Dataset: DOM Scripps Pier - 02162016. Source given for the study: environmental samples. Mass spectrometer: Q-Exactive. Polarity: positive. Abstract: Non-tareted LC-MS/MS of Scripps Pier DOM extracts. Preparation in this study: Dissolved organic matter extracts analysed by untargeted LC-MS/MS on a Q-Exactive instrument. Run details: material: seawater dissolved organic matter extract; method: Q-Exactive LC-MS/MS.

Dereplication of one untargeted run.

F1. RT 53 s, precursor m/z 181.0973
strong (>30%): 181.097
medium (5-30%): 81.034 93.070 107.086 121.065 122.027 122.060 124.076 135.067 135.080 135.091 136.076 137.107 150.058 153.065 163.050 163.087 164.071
The ion is C9H13N2O2+.
Peak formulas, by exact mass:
- 81.034 C5H5O+ (loss of C4H8N2O)
- 93.070 C7H9+ (loss of C2H4N2O2)
- 107.086 C8H11+ (loss of CH2N2O2)
- 121.065 C8H9O+ (loss of CH4N2O)
- 122.060 C7H8NO+ (loss of C2H5NO)
- 124.076 C7H10NO+ (loss of C2H3NO)
- 135.067 C8H9NO+•
- 135.091 C8H11N2+ (loss of CH2O2)
- 136.076 C8H10NO+ (loss of CH3NO)
- 137.107 C8H13N2+ (loss of CO2)
- 153.065 C7H9N2O2+ (loss of C2H4)
- 163.087 C9H11N2O+ (loss of H2O)
- 164.071 C9H10NO2+ (loss of NH3)
- 181.097 C9H13N2O2+ precursor

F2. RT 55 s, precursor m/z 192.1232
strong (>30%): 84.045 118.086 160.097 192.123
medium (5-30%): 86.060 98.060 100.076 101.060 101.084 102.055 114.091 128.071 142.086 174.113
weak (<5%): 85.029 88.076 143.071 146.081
The ion is C8H18NO4+. Class: Organooxygen compounds.
Peak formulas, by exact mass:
- 84.045 C4H6NO+ (loss of C4H12O3)
- 85.029 C4H5O2+ (loss of C4H13NO2)
- 86.060 C4H8NO+ (loss of C4H10O3)
- 88.076 C4H10NO+ (loss of C4H8O3)
- 98.060 C5H8NO+ (loss of C3H10O3)
- 100.076 C5H10NO+ (loss of C3H8O3)
- 101.060 C5H9O2+ (loss of C3H9NO2)
- 102.055 C4H8NO2+ (loss of C4H10O2)
- 114.091 C6H12NO+ (loss of C2H6O3)
- 118.086 C5H12NO2+ (loss of C3H6O2)
- 128.071 C6H10NO2+ (loss of C2H8O2)
- 142.086 C7H12NO2+ (loss of CH6O2)
- 143.071 C7H11O3+ (loss of CH7NO)
- 146.081 C6H12NO3+ (loss of C2H6O)
- 160.097 C7H14NO3+ (loss of CH4O)
- 174.113 C8H16NO3+ (loss of H2O)
- 192.123 C8H18NO4+ precursor

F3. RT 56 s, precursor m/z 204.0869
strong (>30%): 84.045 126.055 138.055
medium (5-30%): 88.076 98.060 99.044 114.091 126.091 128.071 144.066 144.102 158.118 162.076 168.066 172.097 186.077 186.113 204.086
The ion is C8H14NO5+. Possibly formed in the source.
Peak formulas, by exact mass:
- 84.045 C4H6NO+ (loss of C4H8O4)
- 88.076 C4H10NO+ (loss of C4H4O4)
- 98.060 C5H8NO+ (loss of C3H6O4)
- 99.044 C5H7O2+ (loss of C3H7NO3)
- 114.091 C6H12NO+ (loss of C2H2O4)
- 126.055 C6H8NO2+ (loss of C2H6O3)
- 126.091 C7H12NO+ (loss of CH2O4)
- 128.071 C6H10NO2+ (loss of C2H4O3)
- 138.055 C7H8NO2+ (loss of CH6O3)
- 144.066 C6H10NO3+ (loss of C2H4O2)
- 162.076 C6H12NO4+ (loss of C2H2O)
- 168.066 C8H10NO3+ (loss of 2 H2O)
- 186.077 C8H12NO4+ (loss of H2O)
- 204.086 C8H14NO5+ precursor

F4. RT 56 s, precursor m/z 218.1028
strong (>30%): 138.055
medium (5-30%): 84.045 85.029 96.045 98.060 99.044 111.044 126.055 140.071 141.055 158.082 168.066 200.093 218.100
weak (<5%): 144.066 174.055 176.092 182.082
The ion is C9H16NO5+.
Peak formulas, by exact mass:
- 84.045 C4H6NO+ (loss of C5H10O4)
- 85.029 C4H5O2+ (loss of C5H11NO3)
- 96.045 C5H6NO+ (loss of C4H10O4)
- 98.060 C5H8NO+ (loss of C4H8O4)
- 99.044 C5H7O2+ (loss of C4H9NO3)
- 111.044 C6H7O2+ (loss of C3H9NO3)
- 126.055 C6H8NO2+ (loss of C3H8O3)
- 138.055 C7H8NO2+ (loss of C2H8O3)
- 140.071 C7H10NO2+ (loss of C2H6O3)
- 141.055 C7H9O3+ (loss of C2H7NO2)
- 158.082 C7H12NO3+ (loss of C2H4O2)
- 168.066 C8H10NO3+ (loss of CH6O2)
- 200.093 C9H14NO4+ (loss of H2O)
- 218.100 C9H16NO5+ precursor

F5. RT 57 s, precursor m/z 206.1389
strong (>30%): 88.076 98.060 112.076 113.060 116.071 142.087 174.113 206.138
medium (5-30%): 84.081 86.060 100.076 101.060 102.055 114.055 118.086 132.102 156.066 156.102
The ion is C9H20NO4+.
Peak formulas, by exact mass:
- 84.081 C5H10N+ (loss of C4H10O4)
- 86.060 C4H8NO+ (loss of C5H12O3)
- 88.076 C4H10NO+ (loss of C5H10O3)
- 98.060 C5H8NO+ (loss of C4H12O3)
- 100.076 C5H10NO+ (loss of C4H10O3)
- 101.060 C5H9O2+ (loss of C4H11NO2)
- 102.055 C4H8NO2+ (loss of C5H12O2)
- 112.076 C6H10NO+ (loss of C3H10O3)
- 113.060 C6H9O2+ (loss of C3H11NO2)
- 116.071 C5H10NO2+ (loss of C4H10O2)
- 118.086 C5H12NO2+ (loss of C4H8O2)
- 132.102 C6H14NO2+ (loss of C3H6O2)
- 142.087 C7H12NO2+ (loss of C2H8O2)
- 156.102 C8H14NO2+ (loss of CH6O2)
- 174.113 C8H16NO3+ (loss of CH4O)
- 206.138 C9H20NO4+ precursor

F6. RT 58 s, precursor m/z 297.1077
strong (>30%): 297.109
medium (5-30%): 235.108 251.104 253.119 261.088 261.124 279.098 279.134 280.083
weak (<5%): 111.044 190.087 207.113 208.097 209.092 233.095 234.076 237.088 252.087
The ion is C13H17N2O6+.
Peak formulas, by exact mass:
- 111.044 C6H7O2+ (loss of C7H10N2O4)
- 190.087 C11H12NO2+ (loss of C2H5NO4)
- 207.113 C11H15N2O2+ (loss of C2H2O4)
- 208.097 C11H14NO3+ (loss of C2H3NO3)
- 209.092 C10H13N2O3+ (loss of C3H4O3)
- 234.076 C12H12NO4+ (loss of CH5NO2)
- 235.108 C12H15N2O3+ (loss of CH2O3)
- 237.088 C11H13N2O4+ (loss of C2H4O2)
- 251.104 C12H15N2O4+ (loss of CH2O2)
- 252.087 C12H14NO5+ (loss of CH3NO)
- 253.119 C12H17N2O4+ (loss of CO2)
- 279.098 C13H15N2O5+ (loss of H2O)
- 280.083 C13H14NO6+ (loss of NH3)
- 297.109 C13H17N2O6+ precursor

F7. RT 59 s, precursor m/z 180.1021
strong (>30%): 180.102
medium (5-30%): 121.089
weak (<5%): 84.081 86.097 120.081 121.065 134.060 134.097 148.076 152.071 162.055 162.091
The ion is C10H14NO2+.
Peak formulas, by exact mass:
- 84.081 C5H10N+ (loss of C5H4O2)
- 120.081 C8H10N+ (loss of C2H4O2)
- 121.065 C8H9O+ (loss of C2H5NO)
- 121.089 C8H11N+•
- 134.060 C8H8NO+ (loss of C2H6O)
- 134.097 C9H12N+ (loss of CH2O2)
- 148.076 C9H10NO+ (loss of CH4O)
- 152.071 C8H10NO2+ (loss of C2H4)
- 162.091 C10H12NO+ (loss of H2O)
- 180.102 C10H14NO2+ precursor

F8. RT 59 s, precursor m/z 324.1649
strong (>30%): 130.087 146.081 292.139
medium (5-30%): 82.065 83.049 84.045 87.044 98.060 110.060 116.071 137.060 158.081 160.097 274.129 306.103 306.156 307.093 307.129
The ion is C13H26NO8+. Class: Organooxygen compounds.
Peak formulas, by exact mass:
- 82.065 C5H8N+
- 83.049 C5H7O+
- 84.045 C4H6NO+
- 87.044 C4H7O2+
- 98.060 C5H8NO+
- 110.060 C6H8NO+
- 116.071 C5H10NO2+
- 130.087 C6H12NO2+ (loss of C7H14O6)
- 137.060 C8H9O2+ (loss of C5H17NO6)
- 146.081 C6H12NO3+ (loss of C7H14O5)
- 158.081 C7H12NO3+ (loss of C6H14O5)
- 160.097 C7H14NO3+ (loss of C6H12O5)
- 274.129 C12H20NO6+ (loss of CH6O2)
- 292.139 C12H22NO7+ (loss of CH4O)
- 306.156 C13H24NO7+ (loss of H2O)

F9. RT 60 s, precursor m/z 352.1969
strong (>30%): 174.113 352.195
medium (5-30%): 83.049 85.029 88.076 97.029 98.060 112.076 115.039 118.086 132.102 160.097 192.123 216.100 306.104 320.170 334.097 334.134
Ion C15H30NO8+, likely [M+H]+ of C15H29NO8; structure open.
Peak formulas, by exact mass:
- 83.049 C5H7O+
- 85.029 C4H5O2+
- 88.076 C4H10NO+
- 97.029 C5H5O2+
- 98.060 C5H8NO+
- 112.076 C6H10NO+
- 115.039 C5H7O3+
- 118.086 C5H12NO2+
- 132.102 C6H14NO2+
- 160.097 C7H14NO3+ (loss of C8H16O5)
- 174.113 C8H16NO3+ (loss of C7H14O5)
- 192.123 C8H18NO4+ (loss of C7H12O4)
- 320.170 C14H26NO7+ (loss of CH4O)
- 352.195 C15H30NO8+ precursor

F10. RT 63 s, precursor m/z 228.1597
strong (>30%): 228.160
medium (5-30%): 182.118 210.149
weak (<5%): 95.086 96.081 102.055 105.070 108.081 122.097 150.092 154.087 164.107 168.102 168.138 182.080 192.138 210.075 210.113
The ion is C12H22NO3+.
Peak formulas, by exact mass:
- 95.086 C7H11+ (loss of C5H11NO3)
- 96.081 C6H10N+ (loss of C6H12O3)
- 102.055 C4H8NO2+ (loss of C8H14O)
- 105.070 C8H9+ (loss of C4H13NO3)
- 108.081 C7H10N+ (loss of C5H12O3)
- 122.097 C8H12N+ (loss of C4H10O3)
- 150.092 C9H12NO+ (loss of C3H10O2)
- 154.087 C8H12NO2+ (loss of C4H10O)
- 164.107 C10H14NO+ (loss of C2H8O2)
- 168.102 C9H14NO2+ (loss of C3H8O)
- 168.138 C10H18NO+ (loss of C2H4O2)
- 182.118 C10H16NO2+ (loss of C2H6O)
- 192.138 C12H18NO+ (loss of 2 H2O)
- 210.149 C12H20NO2+ (loss of H2O)
- 228.160 C12H22NO3+ precursor

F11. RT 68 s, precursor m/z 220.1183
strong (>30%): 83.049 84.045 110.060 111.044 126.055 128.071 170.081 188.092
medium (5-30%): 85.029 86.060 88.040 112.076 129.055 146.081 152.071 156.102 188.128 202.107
Ion C9H18NO5+, likely [M+H]+ of C9H17NO5; structure open. Class: Organooxygen compounds.
Peak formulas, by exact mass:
- 83.049 C5H7O+ (loss of C4H11NO4)
- 84.045 C4H6NO+ (loss of C5H12O4)
- 85.029 C4H5O2+ (loss of C5H13NO3)
- 86.060 C4H8NO+ (loss of C5H10O4)
- 88.040 C3H6NO2+ (loss of C6H12O3)
- 110.060 C6H8NO+ (loss of C3H10O4)
- 111.044 C6H7O2+ (loss of C3H11NO3)
- 112.076 C6H10NO+ (loss of C3H8O4)
- 126.055 C6H8NO2+ (loss of C3H10O3)
- 128.071 C6H10NO2+ (loss of C3H8O3)
- 129.055 C6H9O3+ (loss of C3H9NO2)
- 146.081 C6H12NO3+ (loss of C3H6O2)
- 152.071 C8H10NO2+ (loss of CH8O3)
- 156.102 C8H14NO2+ (loss of CH2O2 + H2O)
- 170.081 C8H12NO3+ (loss of CH6O2)
- 188.092 C8H14NO4+ (loss of CH4O)
- 202.107 C9H16NO4+ (loss of H2O)

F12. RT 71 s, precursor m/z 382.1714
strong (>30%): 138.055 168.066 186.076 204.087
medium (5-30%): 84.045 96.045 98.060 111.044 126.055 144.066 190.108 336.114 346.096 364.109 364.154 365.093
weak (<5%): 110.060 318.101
Ion C15H28NO10+, likely [M+H]+ of C15H27NO10; structure open. Class: Organooxygen compounds.
Peak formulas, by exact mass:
- 84.045 C4H6NO+
- 96.045 C5H6NO+
- 98.060 C5H8NO+
- 110.060 C6H8NO+
- 111.044 C6H7O2+
- 126.055 C6H8NO2+
- 138.055 C7H8NO2+
- 144.066 C6H10NO3+
- 168.066 C8H10NO3+
- 186.076 C8H12NO4+ (loss of C7H16O6)
- 190.108 C8H16NO4+ (loss of C7H12O6)
- 204.087 C8H14NO5+ (loss of C7H14O5)

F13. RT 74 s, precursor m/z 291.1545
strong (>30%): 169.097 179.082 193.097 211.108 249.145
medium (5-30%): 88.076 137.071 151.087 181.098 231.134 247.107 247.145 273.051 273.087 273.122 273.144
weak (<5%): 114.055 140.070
Ion C12H23N2O6+, likely [M+H]+ of C12H22N2O6; structure open.
Peak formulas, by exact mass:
- 88.076 C4H10NO+
- 114.055 C5H8NO2+ (loss of C7H15NO4)
- 137.071 C7H9N2O+ (loss of C5H14O5)
- 151.087 C8H11N2O+ (loss of C4H12O5)
- 169.097 C8H13N2O2+ (loss of C4H10O4)
- 179.082 C9H11N2O2+ (loss of C3H12O4)
- 181.098 C9H13N2O2+ (loss of C3H10O4)
- 193.097 C10H13N2O2+ (loss of C2H10O4)
- 211.108 C10H15N2O3+ (loss of C2H8O3)
- 231.134 C10H19N2O4+ (loss of C2H4O2)
- 249.145 C10H21N2O5+ (loss of C2H2O)
- 273.144 C12H21N2O5+ (loss of H2O)

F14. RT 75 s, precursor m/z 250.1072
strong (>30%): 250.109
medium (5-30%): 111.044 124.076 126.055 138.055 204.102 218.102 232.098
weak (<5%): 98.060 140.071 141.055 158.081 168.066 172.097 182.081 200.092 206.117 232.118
The ion is C13H16NO4+.
Peak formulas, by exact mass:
- 98.060 C5H8NO+ (loss of C8H8O3)
- 111.044 C6H7O2+ (loss of C7H9NO2)
- 124.076 C7H10NO+ (loss of C6H6O3)
- 126.055 C6H8NO2+ (loss of C7H8O2)
- 138.055 C7H8NO2+ (loss of C6H8O2)
- 140.071 C7H10NO2+ (loss of C6H6O2)
- 141.055 C7H9O3+ (loss of C6H7NO)
- 158.081 C7H12NO3+ (loss of C6H4O)
- 168.066 C8H10NO3+ (loss of C5H6O)
- 182.081 C9H12NO3+ (loss of C4H4O)
- 200.092 C9H14NO4+ (loss of C4H2)
- 204.102 C12H14NO2+ (loss of CH2O2)
- 206.117 C12H16NO2+ (loss of CO2)
- 232.098 C13H14NO3+ (loss of H2O)
- 250.109 C13H16NO4+ precursor

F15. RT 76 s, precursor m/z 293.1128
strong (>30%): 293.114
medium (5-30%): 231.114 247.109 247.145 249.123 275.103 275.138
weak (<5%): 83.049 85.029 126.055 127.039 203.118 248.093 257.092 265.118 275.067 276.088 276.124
The ion is C14H17N2O5+.
Peak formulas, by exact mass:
- 83.049 C5H7O+
- 85.029 C4H5O2+
- 126.055 C6H8NO2+ (loss of C8H9NO3)
- 127.039 C6H7O3+ (loss of C8H10N2O2)
- 203.118 C12H15N2O+ (loss of C2H2O4)
- 231.114 C13H15N2O2+ (loss of CH2O3)
- 247.109 C13H15N2O3+ (loss of CH2O2)
- 248.093 C13H14NO4+ (loss of CH3NO)
- 249.123 C13H17N2O3+ (loss of CO2)
- 257.092 C14H13N2O3+ (loss of 2 H2O)
- 265.118 C13H17N2O4+ (loss of CO)
- 275.103 C14H15N2O4+ (loss of H2O)
- 276.088 C14H14NO5+ (loss of NH3)
- 293.114 C14H17N2O5+ precursor

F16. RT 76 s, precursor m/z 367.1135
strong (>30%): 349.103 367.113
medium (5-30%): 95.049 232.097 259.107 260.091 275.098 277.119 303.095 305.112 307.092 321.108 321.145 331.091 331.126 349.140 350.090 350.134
The ion is C16H19N2O8+.
Peak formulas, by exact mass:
- 95.049 C6H7O+
- 232.097 C13H14NO3+ (loss of C3H5NO5)
- 260.091 C14H14NO4+ (loss of C2H5NO4)
- 277.119 C14H17N2O4+ (loss of C2H2O4)
- 303.095 C12H17NO8+•
- 307.092 C14H15N2O6+ (loss of C2H4O2)
- 321.108 C15H17N2O6+ (loss of CH2O2)
- 349.103 C16H17N2O7+ (loss of H2O)
- 367.113 C16H19N2O8+ precursor

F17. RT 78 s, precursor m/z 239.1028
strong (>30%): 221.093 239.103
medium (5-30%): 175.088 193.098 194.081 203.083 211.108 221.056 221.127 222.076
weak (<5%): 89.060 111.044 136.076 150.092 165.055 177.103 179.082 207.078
Ion C11H15N2O4+, likely [M+H]+ of C11H14N2O4; structure open.
Peak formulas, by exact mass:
- 89.060 C4H9O2+ (loss of C7H6N2O2)
- 111.044 C6H7O2+ (loss of C5H8N2O2)
- 136.076 C8H10NO+ (loss of C3H5NO3)
- 150.092 C9H12NO+ (loss of C2H3NO3)
- 165.055 C9H9O3+ (loss of C2H6N2O)
- 175.088 C10H11N2O+ (loss of CH2O2 + H2O)
- 177.103 C10H13N2O+ (loss of CH2O3)
- 179.082 C9H11N2O2+ (loss of C2H4O2)
- 193.098 C10H13N2O2+ (loss of CH2O2)
- 194.081 C10H12NO3+ (loss of CH3NO)
- 211.108 C10H15N2O3+ (loss of CO)
- 221.093 C11H13N2O3+ (loss of H2O)
- 222.076 C11H12NO4+ (loss of NH3)
- 239.103 C11H15N2O4+ precursor

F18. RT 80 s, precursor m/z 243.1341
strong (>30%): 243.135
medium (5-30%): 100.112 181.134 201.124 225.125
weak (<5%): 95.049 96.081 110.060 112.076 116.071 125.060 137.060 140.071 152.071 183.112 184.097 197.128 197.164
The ion is C11H19N2O4+. Class: Carboxylic acids and derivatives.
Peak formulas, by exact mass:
- 95.049 C6H7O+ (loss of C5H12N2O3)
- 96.081 C6H10N+ (loss of C5H9NO4)
- 100.112 C6H14N+ (loss of C5H5NO4)
- 110.060 C6H8NO+ (loss of C5H11NO3)
- 112.076 C6H10NO+ (loss of C5H9NO3)
- 116.071 C5H10NO2+ (loss of C6H9NO2)
- 125.060 C7H9O2+ (loss of C4H10N2O2)
- 137.060 C8H9O2+ (loss of C3H10N2O2)
- 140.071 C7H10NO2+ (loss of C4H9NO2)
- 152.071 C8H10NO2+ (loss of C3H9NO2)
- 181.134 C10H17N2O+ (loss of CH2O3)
- 183.112 C9H15N2O2+ (loss of C2H4O2)
- 184.097 C9H14NO3+ (loss of C2H5NO)
- 197.128 C10H17N2O2+ (loss of CH2O2)
- 201.124 C9H17N2O3+ (loss of C2H2O)
- 243.135 C11H19N2O4+ precursor

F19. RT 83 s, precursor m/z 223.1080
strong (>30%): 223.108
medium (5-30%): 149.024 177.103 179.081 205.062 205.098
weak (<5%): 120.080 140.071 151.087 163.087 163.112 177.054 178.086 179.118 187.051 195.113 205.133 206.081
The ion is C11H15N2O3+.
Peak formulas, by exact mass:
- 120.080 C8H10N+ (loss of C3H5NO3)
- 140.071 C7H10NO2+ (loss of C4H5NO)
- 149.024 C8H5O3+ (loss of C3H10N2)
- 151.087 C8H11N2O+ (loss of C3H4O2)
- 163.087 C9H11N2O+ (loss of C2H4O2)
- 177.103 C10H13N2O+ (loss of CH2O2)
- 178.086 C10H12NO2+ (loss of CH3NO)
- 179.081 C9H11N2O2+ (loss of C2H4O)
- 179.118 C10H15N2O+ (loss of CO2)
- 195.113 C10H15N2O2+ (loss of CO)
- 205.098 C11H13N2O2+ (loss of H2O)
- 206.081 C11H12NO3+ (loss of NH3)
- 223.108 C11H15N2O3+ precursor

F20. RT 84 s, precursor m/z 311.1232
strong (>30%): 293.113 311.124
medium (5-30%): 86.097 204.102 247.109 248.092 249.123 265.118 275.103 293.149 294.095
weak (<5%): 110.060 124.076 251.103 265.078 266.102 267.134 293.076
Ion C14H19N2O6+, likely [M+H]+ of C14H18N2O6; structure open. Class: Carboxylic acids and derivatives.
Peak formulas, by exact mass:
- 86.097 C5H12N+
- 110.060 C6H8NO+
- 124.076 C7H10NO+ (loss of C7H9NO5)
- 204.102 C12H14NO2+ (loss of C2H5NO4)
- 248.092 C13H14NO4+ (loss of CH5NO2)
- 249.123 C13H17N2O3+ (loss of CH2O3)
- 251.103 C12H15N2O4+ (loss of C2H4O2)
- 265.118 C13H17N2O4+ (loss of CH2O2)
- 266.102 C13H16NO5+ (loss of CH3NO)
- 267.134 C13H19N2O4+ (loss of CO2)
- 275.103 C14H15N2O4+ (loss of 2 H2O)
- 293.113 C14H17N2O5+ (loss of H2O)
- 311.124 C14H19N2O6+ precursor

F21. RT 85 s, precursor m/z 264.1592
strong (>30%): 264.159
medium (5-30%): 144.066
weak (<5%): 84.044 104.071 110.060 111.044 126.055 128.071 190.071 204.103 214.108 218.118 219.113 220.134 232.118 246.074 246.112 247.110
The ion is C15H22NO3+.
Peak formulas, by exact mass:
- 84.044 C4H6NO+ (loss of C11H16O2)
- 126.055 C6H8NO2+ (loss of C9H14O)
- 128.071 C6H10NO2+ (loss of C9H12O)
- 144.066 C6H10NO3+ (loss of C9H12)
- 204.103 C12H14NO2+ (loss of C3H8O)
- 218.118 C13H16NO2+ (loss of C2H6O)
- 220.134 C13H18NO2+ (loss of C2H4O)
- 264.159 C15H22NO3+ precursor

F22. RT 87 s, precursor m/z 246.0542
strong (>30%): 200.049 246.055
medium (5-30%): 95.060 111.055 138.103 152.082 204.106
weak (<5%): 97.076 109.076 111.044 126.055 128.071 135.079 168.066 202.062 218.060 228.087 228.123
Best ion formula, uncertain: C8H12N3O4S+.
Peak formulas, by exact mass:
- 95.060 C5H7N2+ (loss of C3H5NO4S)
- 97.076 C5H9N2+ (loss of C3H3NO4S)
- 109.076 C6H9N2+ (loss of C2H3NO4S)
- 111.044 C6H7O2+ (loss of C2H5N3O2S)
- 111.055 C5H7N2O+ (loss of C3H5NO3S)
- 126.055 C6H8NO2+ (loss of C2H4N2O2S)
- 128.071 C6H10NO2+ (loss of C2H2N2O2S)
- 138.103 C7H12N3+ (loss of CO4S)
- 152.082 C7H10N3O+ (loss of CH2O3S)
- 168.066 C8H10NO3+ (loss of H2N2OS)
- 200.049 C7H10N3O2S+ (loss of CH2O2)
- 218.060 C7H12N3O3S+ (loss of CO)
- 246.055 C8H12N3O4S+ precursor

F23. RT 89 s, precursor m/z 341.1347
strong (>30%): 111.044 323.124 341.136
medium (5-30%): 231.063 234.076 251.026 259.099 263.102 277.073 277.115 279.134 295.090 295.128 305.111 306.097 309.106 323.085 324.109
The ion is C15H21N2O7+.
Peak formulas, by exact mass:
- 111.044 C6H7O2+
- 234.076 C12H12NO4+ (loss of C3H9NO3)
- 263.102 C13H15N2O4+ (loss of C2H6O3)
- 279.134 C14H19N2O4+ (loss of CH2O3)
- 295.128 C14H19N2O5+ (loss of CH2O2)
- 306.097 C15H16NO6+ (loss of H2O + NH3)
- 323.124 C15H19N2O6+ (loss of H2O)
- 324.109 C15H18NO7+ (loss of NH3)
- 341.136 C15H21N2O7+ precursor

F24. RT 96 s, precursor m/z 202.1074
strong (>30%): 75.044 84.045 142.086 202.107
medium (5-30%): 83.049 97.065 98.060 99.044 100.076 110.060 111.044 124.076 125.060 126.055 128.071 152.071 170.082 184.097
The ion is C9H16NO4+.
Peak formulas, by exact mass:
- 75.044 C3H7O2+ (loss of C6H9NO2)
- 83.049 C5H7O+ (loss of C4H9NO3)
- 84.045 C4H6NO+ (loss of C5H10O3)
- 97.065 C6H9O+ (loss of C3H7NO3)
- 98.060 C5H8NO+ (loss of C4H8O3)
- 99.044 C5H7O2+ (loss of C4H9NO2)
- 100.076 C5H10NO+ (loss of C4H6O3)
- 110.060 C6H8NO+ (loss of C3H8O3)
- 111.044 C6H7O2+ (loss of C3H9NO2)
- 124.076 C7H10NO+ (loss of C2H6O3)
- 125.060 C7H9O2+ (loss of C2H7NO2)
- 126.055 C6H8NO2+ (loss of C3H8O2)
- 128.071 C6H10NO2+ (loss of C3H6O2)
- 142.086 C7H12NO2+ (loss of C2H4O2)
- 152.071 C8H10NO2+ (loss of CH6O2)
- 170.082 C8H12NO3+ (loss of CH4O)
- 184.097 C9H14NO3+ (loss of H2O)
- 202.107 C9H16NO4+ precursor

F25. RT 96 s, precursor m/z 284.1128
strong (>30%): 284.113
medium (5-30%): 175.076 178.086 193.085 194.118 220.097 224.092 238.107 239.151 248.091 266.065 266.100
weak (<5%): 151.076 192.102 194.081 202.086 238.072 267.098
Ion C13H18NO6+, likely [M+H]+ of C13H17NO6; structure open. Class: Carboxylic acids and derivatives.
Peak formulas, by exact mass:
- 151.076 C9H11O2+ (loss of C4H7NO4)
- 175.076 C11H11O2+ (loss of C2H7NO4)
- 178.086 C10H12NO2+ (loss of C3H6O4)
- 192.102 C11H14NO2+ (loss of C2H4O4)
- 193.085 C11H13O3+ (loss of C2H5NO3)
- 194.081 C10H12NO3+ (loss of C3H6O3)
- 194.118 C11H16NO2+ (loss of C2H2O4)
- 202.086 C12H12NO2+ (loss of CH6O4)
- 220.097 C12H14NO3+ (loss of CH2O2 + H2O)
- 224.092 C11H14NO4+ (loss of C2H4O2)
- 238.072 C11H12NO5+ (loss of C2H6O)
- 238.107 C12H16NO4+ (loss of CH2O2)
- 248.091 C13H14NO4+ (loss of 2 H2O)
- 284.113 C13H18NO6+ precursor
Structure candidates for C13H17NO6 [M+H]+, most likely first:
- CC(=CC=CC(=O)O)C1CNC(C(=O)O)C1CC(=O)O (in silico) 0.10
- O=C(O)CC12OC3C=CCCOC3C1CNC2C(=O)O 0.03
- other 0.87

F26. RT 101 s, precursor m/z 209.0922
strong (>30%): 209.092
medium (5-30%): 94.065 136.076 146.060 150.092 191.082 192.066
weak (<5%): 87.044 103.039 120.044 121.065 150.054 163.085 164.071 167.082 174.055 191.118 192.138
[M+H]+ of C10H12N2O3: Kynurenine, Nc1ccccc1C(=O)CC(N)C(=O)O.
Peak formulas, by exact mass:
- 87.044 C4H7O2+ (loss of C6H6N2O)
- 94.065 C6H8N+ (piece *c1ccccc1N)
- 103.039 C4H7O3+ (loss of C6H6N2)
- 120.044 C7H6NO+ (piece *C(=O)c1ccccc1N)
- 121.065 C8H9O+ (loss of C2H4N2O2)
- 136.076 C8H10NO+ (piece *CC(=O)c1ccccc1N)
- 146.060 C9H8NO+ (loss of CH5NO2)
- 150.054 C8H8NO2+ (loss of C2H5NO)
- 150.092 C9H12NO+ (loss of CHNO2)
- 164.071 C9H10NO2+ (loss of CH3NO)
- 167.082 C8H11N2O2+ (loss of C2H2O)
- 174.055 C10H8NO2+ (loss of H2O + NH3)
- 191.082 C10H11N2O2+ (loss of H2O)
- 192.066 C10H10NO3+ (loss of NH3)
- 209.092 C10H13N2O3+ precursor
Structure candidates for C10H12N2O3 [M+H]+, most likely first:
- Kynurenine, Nc1ccccc1C(=O)CC(N)C(=O)O 0.98
- other 0.02

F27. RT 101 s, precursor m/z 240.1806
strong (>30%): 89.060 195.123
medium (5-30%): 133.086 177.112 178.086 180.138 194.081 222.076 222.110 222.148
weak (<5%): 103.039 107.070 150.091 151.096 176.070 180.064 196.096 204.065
Ion C10H26NO5+, likely [M+NH4]+ of C10H22O5; structure open. Class: Organooxygen compounds.
Peak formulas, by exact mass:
- 89.060 C4H9O2+ (loss of C6H17NO3)
- 107.070 C4H11O3+ (loss of C6H15NO2)
- 151.096 C6H15O4+ (loss of C4H11NO)
- 177.112 C8H17O4+ (loss of C2H9NO)
- 195.123 C8H19O5+ (loss of C2H7N)
Structure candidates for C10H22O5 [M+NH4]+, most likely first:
- 3,6,9,12-Tetraoxatetradecan-1-ol, CCOCCOCCOCCOCCO 0.43
- other 0.57

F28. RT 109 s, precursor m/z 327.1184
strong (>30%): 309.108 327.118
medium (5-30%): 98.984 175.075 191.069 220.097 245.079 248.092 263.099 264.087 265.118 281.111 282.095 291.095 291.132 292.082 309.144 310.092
The ion is C14H19N2O7+.
Peak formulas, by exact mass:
- 175.075 C11H11O2+ (loss of C3H8N2O5)
- 220.097 C12H14NO3+ (loss of C2H5NO4)
- 248.092 C13H14NO4+ (loss of CH5NO3)
- 264.087 C13H14NO5+ (loss of CH5NO2)
- 265.118 C13H17N2O4+ (loss of CH2O3)
- 292.082 C14H14NO6+ (loss of H2O + NH3)
- 309.108 C14H17N2O6+ (loss of H2O)
- 310.092 C14H16NO7+ (loss of NH3)
- 327.118 C14H19N2O7+ precursor

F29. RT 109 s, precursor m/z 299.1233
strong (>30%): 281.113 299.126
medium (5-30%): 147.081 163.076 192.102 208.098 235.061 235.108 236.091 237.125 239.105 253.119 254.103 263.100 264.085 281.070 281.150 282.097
The ion is C13H19N2O6+.
Peak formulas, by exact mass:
- 147.081 C10H11O+ (loss of C3H8N2O5)
- 163.076 C10H11O2+ (loss of C3H8N2O4)
- 192.102 C11H14NO2+ (loss of C2H5NO4)
- 208.098 C11H14NO3+ (loss of C2H5NO3)
- 235.061 C12H11O5+ (loss of CH8N2O)
- 235.108 C12H15N2O3+ (loss of CH2O2 + H2O)
- 236.091 C12H14NO4+ (loss of CH5NO2)
- 237.125 C12H17N2O3+ (loss of CH2O3)
- 253.119 C12H17N2O4+ (loss of CH2O2)
- 254.103 C12H16NO5+ (loss of CH3NO)
- 281.113 C13H17N2O5+ (loss of H2O)
- 282.097 C13H16NO6+ (loss of NH3)
- 299.126 C13H19N2O6+ precursor
